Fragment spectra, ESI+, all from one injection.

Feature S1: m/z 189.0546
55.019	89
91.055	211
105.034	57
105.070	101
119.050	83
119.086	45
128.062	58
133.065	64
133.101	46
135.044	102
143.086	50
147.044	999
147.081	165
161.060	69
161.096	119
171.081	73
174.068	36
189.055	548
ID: The ion is C11H9O3+. Confidence 1.00. Energy setting: 27.5.
Peaks: 189.055 C11H9O3+ (precursor) | 161.060 C10H9O2+ (loss of CO) | 147.044 C9H7O2+ (loss of C2H2O) | 135.044 C8H7O2+ (loss of C3H2O) | 133.065 C9H9O+ (loss of C2O2) | 119.050 C8H7O+ (loss of C3H2O2) | 105.070 C8H9+ (loss of C3O3) | 105.034 C7H5O+ (loss of C4H4O2) | 91.055 C7H7+ (loss of C4H2O3) | 55.019 C3H3O+
Candidates for C11H8O3 [M+H]+, with the chance of each: 3,4-dihydrofuro[2,3-h]chromen-2-one, O=C1CCc2ccc3occc3c2O1 (0.25) | other (0.75)

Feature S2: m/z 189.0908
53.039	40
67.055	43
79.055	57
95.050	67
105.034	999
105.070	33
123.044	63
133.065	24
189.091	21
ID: The ion is C12H13O2+. Confidence 1.00. Energy setting: 27.5.
Peaks: 189.091 C12H13O2+ (precursor) | 123.044 C7H7O2+ (loss of C5H6) | 105.034 C7H5O+ (loss of C5H8O) | 95.050 C6H7O+ (loss of C6H6O) | 79.055 C6H7+ | 67.055 C5H7+ | 53.039 C4H5+

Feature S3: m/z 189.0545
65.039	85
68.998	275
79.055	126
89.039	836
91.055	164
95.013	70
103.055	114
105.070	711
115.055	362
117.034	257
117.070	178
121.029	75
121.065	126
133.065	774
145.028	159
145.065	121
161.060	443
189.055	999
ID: The ion is C11H9O3+. Confidence 1.00. Energy setting: 27.5.
Peaks: 189.055 C11H9O3+ (precursor) | 161.060 C10H9O2+ (loss of CO) | 145.065 C10H9O+ (loss of CO2) | 145.028 C9H5O2+ (loss of C2H4O) | 133.065 C9H9O+ (loss of C2O2) | 121.029 C7H5O2+ (loss of C4H4O) | 117.070 C9H9+ (loss of C2O3) | 117.034 C8H5O+ (loss of C3H4O2) | 115.055 C9H7+ (loss of C2H2O3) | 105.070 C8H9+ (loss of C3O3) | 103.055 C8H7+ (loss of C3H2O3) | 95.013 C5H3O2+ (loss of C6H6O) | 91.055 C7H7+ (loss of C4H2O3) | 89.039 C7H5+ | 68.998 C3HO2+ | 65.039 C5H5+

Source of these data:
Organism listed for the study: Citrus trifoliata
MS platform: Q Exactive
Title: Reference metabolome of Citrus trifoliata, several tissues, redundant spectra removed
